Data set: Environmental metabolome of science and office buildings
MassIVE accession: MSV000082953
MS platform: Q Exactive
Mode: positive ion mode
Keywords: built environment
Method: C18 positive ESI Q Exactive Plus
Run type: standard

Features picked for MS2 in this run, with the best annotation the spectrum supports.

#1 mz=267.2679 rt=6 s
55.0549,20(C4H7+) 57.0706,86(C4H9+) 67.0549,43(C5H7+) 69.0704,37(C5H9+) 71.0861,67(C5H11+) 81.0703,66(C6H9+) 83.0860,42(C6H11+) 85.1015,41(C6H13+) 95.0858,100(C7H11+) 97.1015,33(C7H13+) 109.1013,54(C8H13+) 111.1170,14(C8H15+) 123.1167,16(C9H15+) 249.1845,14
Assignment: Ion formula C18H35O+; adduct and structure open. (p = 1.00).
Ranked candidates for C18H34O [M+H]+: 0.05 octadec-1-yn-3-ol, C#CC(O)CCCCCCCCCCCCCCC; 0.05 octadec-1-en-5-one, C=CCCC(=O)CCCCCCCCCCCCC; 0.04 octadec-17-en-6-one, C=CCCCCCCCCCCC(=O)CCCCC; 0.86 other

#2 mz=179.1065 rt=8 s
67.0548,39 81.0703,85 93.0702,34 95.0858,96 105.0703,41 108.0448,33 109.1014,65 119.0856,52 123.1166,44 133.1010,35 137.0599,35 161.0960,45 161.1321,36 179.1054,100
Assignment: Unassigned.

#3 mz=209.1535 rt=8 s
57.0705,18(C4H9+) 67.0548,13(C5H7+) 69.0705,21(C5H9+) 81.0703,16(C6H9+) 93.0701,13(C7H9+) 95.0858,19(C7H11+) 97.0649,11(C6H9O+) 107.0858,19(C8H11+) 109.1009,15(C8H13+) 121.1012,16(C9H13+ (loss of C4H8O2)) 131.0491,13 135.1171,14(C10H15+ (loss of C3H6O2)) 191.1787,15 209.1529,100(precursor)
Assignment: Ion formula C13H21O2+; adduct and structure open. (p = 1.00)

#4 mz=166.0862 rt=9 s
67.0548,11(C5H7+ (loss of C4H5NO2)) 79.0547,23(C6H7+ (loss of C3H5NO2)) 81.0703,14(C6H9+ (loss of C3H3NO2)) 93.0702,12(C7H9+ (loss of C2H3NO2)) 95.0859,15(C7H11+ (loss of C2HNO2)) 107.0492,7(C7H7O+ (loss of C2H5NO)) 107.0857,12(C8H11+ (loss of CHNO2)) 109.1013,14 120.0808,100(C8H10N+ (loss of CH2O2)) 121.0649,14(C8H9O+ (loss of CH3NO)) 121.1010,10 123.0439,7(C7H7O2+ (loss of C2H5N)) 149.0231,19 166.0851,11(precursor)
Assignment: C9H12NO2+; most likely C9H11NO2 as [M+H]+. No structure assigned. (p = 1.00).
Ranked candidates for C9H11NO2 [M+H]+: 0.48 Phenylalanine, NC(Cc1ccccc1)C(=O)O; 0.03 N-[hydroxy(phenyl)methyl]-N-methylformamide, CN(C=O)C(O)c1ccccc1; 0.49 other

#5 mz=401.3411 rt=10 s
69.0705,8(C5H9+) 71.0861,17(C5H11+) 81.0706,22(C6H9+) 83.0860,11(C6H11+) 95.0859,27(C7H11+) 109.1013,11(C8H13+) 133.1018,8(C10H13+) 135.1170,7(C10H15+) 149.1324,9(C11H17+) 157.1011,9(C12H13+) 159.1171,8(C12H15+) 365.3198,10(C27H41+ (loss of 2 H2O)) 383.3309,30(C27H43O+ (loss of H2O)) 401.3405,100(precursor)
Assignment: Ion formula C27H45O2+; adduct and structure open. Likely class: Steroids and steroid derivatives. (p = 1.00)

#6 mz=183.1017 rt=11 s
57.0706,47(C4H9+) 67.0549,41(C5H7+) 69.0706,31(C5H9+) 71.0498,32(C4H7O+) 81.0704,68(C6H9+) 95.0859,88(C7H11+ (loss of C3H4O3)) 99.0446,29(C5H7O2+ (loss of C5H8O)) 105.0338,100(C7H5O+ (loss of C3H10O2)) 109.1013,51(C8H13+ (loss of C2H2O3)) 123.0441,27(C7H7O2+ (loss of C3H8O)) 123.0805,34(C8H11O+ (loss of C2H4O2)) 123.1168,28 137.0959,35(C9H13O+ (loss of CH2O2)) 165.0908,26(C10H13O2+ (loss of H2O))
Assignment: C10H15O3+; most likely C10H14O3 as [M+H]+. No structure assigned. (p = 0.94)

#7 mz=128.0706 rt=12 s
55.0550,46(C4H7+ (loss of C2H3NO2)) 57.0454,20 67.0550,13(C5H7+ (loss of CH3NO2)) 69.0705,39(C5H9+ (loss of CHNO2)) 81.0703,18 82.0656,100(C5H8N+ (loss of CH2O2)) 83.0496,25(C5H7O+ (loss of CH3NO)) 83.0860,29 86.0604,15(C4H8NO+ (loss of C2H2O)) 100.0760,35(C5H10NO+ (loss of CO)) 110.0239,13 110.0602,13(C6H8NO+ (loss of H2O)) 111.0807,19 128.0707,47(precursor)
Assignment: Ion formula C6H10NO2+; adduct and structure open. (p = 1.00)

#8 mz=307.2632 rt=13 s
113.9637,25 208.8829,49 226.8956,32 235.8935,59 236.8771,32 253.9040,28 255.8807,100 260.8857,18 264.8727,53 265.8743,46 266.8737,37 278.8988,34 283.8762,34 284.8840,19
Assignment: Unassigned.

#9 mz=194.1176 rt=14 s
58.0658,15(C3H8N+) 113.9639,2 135.0440,45(C8H7O2+ (loss of C3H9N)) 136.0473,2 138.0661,3 141.9703,14 142.9780,2 152.9623,2 156.9575,2 170.9140,3 170.9728,21 176.9323,2 188.9244,7 194.1174,100(precursor)
Assignment: Ion formula C11H16NO2+; adduct and structure open. (p = 0.99).
Ranked candidates: 0.06 4-[2-(methylamino)propyl]benzoic acid, CNC(C)Cc1ccc(C(=O)O)cc1 as [M+H]+; 0.06 3,4-Methylenedioxy-N-methylamphetamine (MDMA), CNC(C)Cc1ccc2c(c1)OCO2 as [M+H]+; 0.05 (4-carboxyphenyl)methyl-trimethylazanium, C[N+](C)(C)Cc1ccc(C(=O)O)cc1 as [M]+; 0.83 other

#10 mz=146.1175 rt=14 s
60.0814,48(C3H10N+ (loss of C4H6O2)) 87.0444,100(C4H7O2+ (loss of C3H9N)) 88.0478,3 146.1174,65(precursor)
Assignment: Ion formula C7H16NO2+; adduct and structure open. (p = 1.00)

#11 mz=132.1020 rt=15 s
55.0185,2 69.0704,5(C5H9+ (loss of CH5NO2)) 86.0968,100(C5H12N+ (loss of CH2O2)) 87.0444,4 87.1000,4 90.0553,22(C3H8NO2+ (loss of C3H6)) 90.9035,16 97.0079,2 99.0035,16 104.0089,2 105.0700,3 122.0192,36 132.1018,5(precursor)
Assignment: C6H14NO2+; most likely C6H13NO2 as [M+H]+. No structure assigned. Likely class: Carboxylic acids and derivatives. (p = 0.99).
Ranked candidates for C6H13NO2 [M+H]+: 0.30 Leucine, CC(C)CC(N)C(=O)O; 0.13 Isoleucine, CCC(C)C(N)C(=O)O; 0.03 Norleucine, CCCCC(N)C(=O)O; 0.54 other

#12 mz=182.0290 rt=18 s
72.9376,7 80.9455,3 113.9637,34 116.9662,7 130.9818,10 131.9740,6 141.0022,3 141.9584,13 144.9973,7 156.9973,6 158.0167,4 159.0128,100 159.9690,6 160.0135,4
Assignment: No confident match or formula.

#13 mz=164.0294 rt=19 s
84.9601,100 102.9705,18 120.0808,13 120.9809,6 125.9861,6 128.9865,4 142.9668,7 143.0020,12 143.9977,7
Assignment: Not annotated.

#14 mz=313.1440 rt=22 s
57.0706,8(C4H9+) 69.0705,4(C5H9+) 71.0860,6(C5H11+) 81.0703,5(C6H9+) 83.0860,4 90.9770,4 91.0546,100(C7H7+) 95.0858,7(C7H11+) 97.1015,4(C7H13+) 109.1014,6(C8H13+) 149.0232,39(C8H5O3+) 248.8994,5 288.8969,4 302.9121,10
Assignment: [M+H]+ of C19H20O4: Benzyl butyl phthalate, CCCCOC(=O)c1ccccc1C(=O)OCc1ccccc1, or an isomer much like it. Likely class: Benzene and substituted derivatives. (p = 0.92).
Ranked candidates for C19H20O4 [M+H]+: 0.45 Benzyl butyl phthalate, CCCCOC(=O)c1ccccc1C(=O)OCc1ccccc1; 0.55 other

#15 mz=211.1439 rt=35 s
69.0705,16(C5H9+) 70.0657,30(C4H8N+) 81.0704,16(C6H9+) 84.9601,20 86.0968,45(C5H12N+) 95.0859,27(C7H11+) 105.0337,18(C7H5O+) 109.1014,14(C8H13+) 142.0609,17 142.9814,17 149.0597,30 187.9163,16 200.9184,17 211.1447,100(precursor)
Assignment: Ion formula C11H19N2O2+; adduct and structure open. (p = 0.97)

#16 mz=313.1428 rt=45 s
57.0706,7(C4H9+) 69.0704,3 81.0703,5(C6H9+) 84.9602,4 85.1014,3 90.9772,3 91.0546,100(C7H7+) 92.0580,3 95.0857,7(C7H11+) 109.1013,3 149.0232,39(C8H5O3+) 192.9106,4 248.8997,7 289.9290,3
Assignment: [M+H]+ of C19H20O4: Benzyl butyl phthalate, CCCCOC(=O)c1ccccc1C(=O)OCc1ccccc1, or an isomer much like it. Likely class: Benzene and substituted derivatives. (p = 0.92).
Ranked candidates for C19H20O4 [M+H]+: 0.45 Benzyl butyl phthalate, CCCCOC(=O)c1ccccc1C(=O)OCc1ccccc1; 0.55 other

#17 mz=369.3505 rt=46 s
69.9928,16 81.0705,30(C6H9+) 83.0860,15(C6H11+) 93.0701,13(C7H9+) 95.0860,43(C7H11+) 109.1012,41(C8H13+) 123.1170,15(C9H15+) 135.1167,37(C10H15+) 147.1168,61(C11H15+) 161.1327,52(C12H17+) 175.1483,21(C13H19+) 215.1788,14(C16H23+) 232.9286,14 369.3511,100(precursor)
Assignment: Ion formula C27H45+; adduct and structure open. Likely class: Steroids and steroid derivatives. (p = 1.00)

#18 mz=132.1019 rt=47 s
69.0704,5(C5H9+ (loss of CH5NO2)) 86.0968,100(C5H12N+ (loss of CH2O2)) 87.0444,5(C4H7O2+ (loss of C2H7N)) 87.1000,4 90.9036,2 97.0079,2 99.0035,14 122.0192,31 132.1018,5(precursor)
Assignment: C6H14NO2+; most likely C6H13NO2 as [M+H]+. No structure assigned. Likely class: Carboxylic acids and derivatives. (p = 0.98).
Ranked candidates for C6H13NO2 [M+H]+: 0.30 Leucine, CC(C)CC(N)C(=O)O; 0.13 Isoleucine, CCC(C)C(N)C(=O)O; 0.03 Norleucine, CCCCC(N)C(=O)O; 0.54 other

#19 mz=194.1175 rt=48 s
58.0658,14(C3H8N+) 89.0601,10 95.0858,2(C7H11+ (loss of C4H5NO2)) 133.0857,2 135.0440,41(C8H7O2+ (loss of C3H9N)) 136.0475,2 138.0658,11 141.9702,8 145.0283,2 148.1119,3(C10H14N+ (loss of CH2O2)) 170.9728,12 177.0543,5 188.9246,2 194.1173,100(precursor)
Assignment: Ion formula C11H16NO2+; adduct and structure open. (p = 0.99).
Ranked candidates: 0.06 4-[2-(methylamino)propyl]benzoic acid, CNC(C)Cc1ccc(C(=O)O)cc1 as [M+H]+; 0.06 3,4-Methylenedioxy-N-methylamphetamine (MDMA), CNC(C)Cc1ccc2c(c1)OCO2 as [M+H]+; 0.05 (4-carboxyphenyl)methyl-trimethylazanium, C[N+](C)(C)Cc1ccc(C(=O)O)cc1 as [M]+; 0.83 other

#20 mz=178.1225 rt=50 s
58.0658,17(C3H8N+) 84.9601,4 88.0219,5 90.9481,4 91.0545,8(C7H7+ (loss of C4H9NO)) 105.0701,3(C8H9+ (loss of C3H7NO)) 119.0492,40(C8H7O+ (loss of C3H9N)) 125.0190,4 131.9742,5 155.0294,5 155.9748,10 160.0390,4 172.9525,8 178.1224,100(precursor)
Assignment: Ion formula C11H16NO+; adduct and structure open. (p = 0.99).
Ranked candidates for C11H16NO [M]+: 0.10 (2-formylphenyl)methyl-trimethylazanium, C[N+](C)(C)Cc1ccccc1C=O; 0.09 (3-formylphenyl)methyl-trimethylazanium, C[N+](C)(C)Cc1cccc(C=O)c1; 0.07 trimethyl(phenacyl)azanium, C[N+](C)(C)CC(=O)c1ccccc1; 0.74 other

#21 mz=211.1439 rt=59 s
69.0704,16(C5H9+) 70.0656,25(C4H8N+) 81.0703,21(C6H9+) 84.9601,21 86.0968,49(C5H12N+) 95.0858,26(C7H11+) 98.0603,15(C5H8NO+) 105.0336,20(C7H5O+) 109.1012,19(C8H13+) 142.0610,18 142.9816,42 149.0596,34 200.9183,24 211.1442,100(precursor)
Assignment: Ion formula C11H19N2O2+; adduct and structure open. (p = 0.97)

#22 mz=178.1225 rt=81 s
58.0658,19(C3H8N+) 84.9600,4 88.0218,6 90.9480,3 91.0545,8(C7H7+ (loss of C4H9NO)) 119.0491,42(C8H7O+ (loss of C3H9N)) 125.0188,5 131.9741,4 154.9415,3 155.0291,5 155.9747,9 160.0390,4 172.9523,9 178.1223,100(precursor)
Assignment: Ion formula C11H16NO+; adduct and structure open. (p = 0.99).
Ranked candidates for C11H16NO [M]+: 0.10 (2-formylphenyl)methyl-trimethylazanium, C[N+](C)(C)Cc1ccccc1C=O; 0.09 (3-formylphenyl)methyl-trimethylazanium, C[N+](C)(C)Cc1cccc(C=O)c1; 0.07 trimethyl(phenacyl)azanium, C[N+](C)(C)CC(=O)c1ccccc1; 0.74 other

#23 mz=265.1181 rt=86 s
69.0704,2 83.0608,4(C4H7N2+) 84.0448,17(C4H6NO+) 91.0546,15(C7H7+ benzyl/tropylium) 101.0712,4(C4H9N2O+) 129.0659,13(C5H9N2O2+) 130.0499,100(C5H8NO3+ (piece *C(CCC(N)=O)C(=O)O)) 131.0534,2 135.0028,2 136.0756,16(C8H10NO+ (piece *NC(=O)Cc1ccccc1)) 147.0762,13(C5H11N2O3+ (piece *NC(CCC(N)=O)C(=O)O)) 248.0917,3(C13H14NO4+ (loss of NH3))
Assignment: Putatively Phenylacetylglutamine (C13H16N2O4, [M+H]+): NC(=O)CCC(NC(=O)Cc1ccccc1)C(=O)O Stereochemistry is not determined. Belongs to Carboxylic acids and derivatives.

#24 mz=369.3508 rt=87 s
57.0705,20(C4H9+) 69.0704,19(C5H9+) 81.0704,31(C6H9+) 83.0860,30(C6H11+) 95.0859,40(C7H11+) 97.1016,17(C7H13+) 109.1014,42(C8H13+) 121.1010,20(C9H13+) 135.1167,42(C10H15+) 147.1166,54(C11H15+) 161.1323,53(C12H17+) 175.1478,24(C13H19+) 232.9277,18 369.3512,100(precursor)
Assignment: Ion formula C27H45+; adduct and structure open. Likely class: Steroids and steroid derivatives. (p = 1.00)

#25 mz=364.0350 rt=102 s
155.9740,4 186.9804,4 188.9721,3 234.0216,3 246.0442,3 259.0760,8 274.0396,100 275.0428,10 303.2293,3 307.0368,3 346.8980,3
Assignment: Not annotated.

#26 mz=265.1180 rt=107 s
83.0608,4(C4H7N2+) 84.0448,16(C4H6NO+) 91.0546,14(C7H7+ benzyl/tropylium) 101.0712,4(C4H9N2O+) 129.0659,13(C5H9N2O2+) 130.0499,100(C5H8NO3+ (piece *C(CCC(N)=O)C(=O)O)) 131.0533,2 136.0756,15(C8H10NO+ (piece *NC(=O)Cc1ccccc1)) 147.0763,13(C5H11N2O3+ (piece *NC(CCC(N)=O)C(=O)O)) 248.0906,2
Assignment: [M+H]+, C13H16N2O4, NC(=O)CCC(NC(=O)Cc1ccccc1)C(=O)O, Phenylacetylglutamine [level 2]. (Organic acids and derivatives > Carboxylic acids and derivatives)

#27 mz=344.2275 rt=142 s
89.0601,100(C4H9O2+ (piece *CCOCCO)) 133.0859,59(C6H13O3+ (piece *CCOCCOCCO)) 177.1125,16(C8H17O4+ (piece *CCOCCOCCOCCO)) 283.1734,2 309.8537,3 321.8566,4 327.2010,36(C14H31O8+ (loss of NH3))
Assignment: C14H30O8, seen as [M+NH4]+; assigned to heptaethylene glycol, OCCOCCOCCOCCOCCOCCOCCO. Likely class: Organooxygen compounds. (p = 0.96).
Ranked candidates for C14H30O8 [M+NH4]+: 0.96 heptaethylene glycol, OCCOCCOCCOCCOCCOCCOCCO; 0.04 other

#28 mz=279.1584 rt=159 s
57.0706,12(C4H9+) 80.9483,6 84.9601,6 95.0861,6(C7H11+) 149.0232,100(C8H5O3+) 200.9186,20 218.9298,5 228.9131,23 233.1317,6 246.9241,5 255.9102,12 256.9080,30 274.9186,8 279.1609,10(precursor)
Assignment: C16H23O4+; most likely C16H22O4 as [M+H]+. No structure assigned. (p = 0.97).
Ranked candidates for C16H22O4 [M+H]+: 0.08 Dibutyl phthalate, CCCCOC(=O)c1ccccc1C(=O)OCCCC; 0.08 MEHP, CCCCC(CC)COC(=O)c1ccccc1C(=O)O; 0.04 Diisobutyl phthalate, CC(C)COC(=O)c1ccccc1C(=O)OCC(C)C; 0.03 Octyl hydrogen phthalate, CCCCCCCCOC(=O)c1ccccc1C(=O)O; 0.77 other

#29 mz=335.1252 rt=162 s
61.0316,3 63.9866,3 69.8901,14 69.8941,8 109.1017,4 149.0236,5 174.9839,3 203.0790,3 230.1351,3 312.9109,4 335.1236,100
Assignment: No annotation.

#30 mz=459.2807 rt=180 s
87.0444,9(C4H7O2+) 89.0601,100(C4H9O2+ (piece *CCOCCO)) 133.0858,54(C6H13O3+ (piece *CCOCCOCCO)) 177.1114,11
Assignment: C20H42O11, seen as [M+H]+; assigned to decaethylene glycol, OCCOCCOCCOCCOCCOCCOCCOCCOCCOCCO. Likely class: Organooxygen compounds. (p = 0.91).
Ranked candidates for C20H42O11 [M+H]+: 0.91 decaethylene glycol, OCCOCCOCCOCCOCCOCCOCCOCCOCCOCCO; 0.09 other

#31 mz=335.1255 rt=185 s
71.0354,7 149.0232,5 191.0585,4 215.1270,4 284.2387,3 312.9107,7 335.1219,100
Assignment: No confident match or formula.

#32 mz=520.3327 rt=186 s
87.0444,7(C4H7O2+) 89.0601,100(C4H9O2+ (piece *CCOCCO)) 131.0704,4(C6H11O3+) 133.0860,64(C6H13O3+ (piece *CCOCCOCCO)) 134.0892,2 177.1121,18(C8H17O4+ (piece *CCOCCOCCOCCO)) 221.1379,3(C10H21O5+ (piece *CCOCCOCCOCCOCCO)) 503.3046,9
Assignment: [M+NH4]+, C22H46O12, OCCOCCOCCOCCOCCOCCOCCOCCOCCOCCOCCO, undecaethylene glycol [level 2]. Belongs to Organic oxygen compounds / Organooxygen compounds.

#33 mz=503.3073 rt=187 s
87.0443,14(C4H7O2+) 89.0601,100(C4H9O2+ (piece *CCOCCO)) 91.0571,2 103.0396,3 133.0860,57(C6H13O3+ (piece *CCOCCOCCO)) 177.1121,13(C8H17O4+ (piece *CCOCCOCCOCCO)) 189.0325,2 204.1739,2
Assignment: C22H46O12, seen as [M+H]+; assigned to undecaethylene glycol, OCCOCCOCCOCCOCCOCCOCCOCCOCCOCCOCCO. Likely class: Organooxygen compounds. (p = 0.94).
Ranked candidates for C22H46O12 [M+H]+: 0.94 undecaethylene glycol, OCCOCCOCCOCCOCCOCCOCCOCCOCCOCCOCCO; 0.06 other
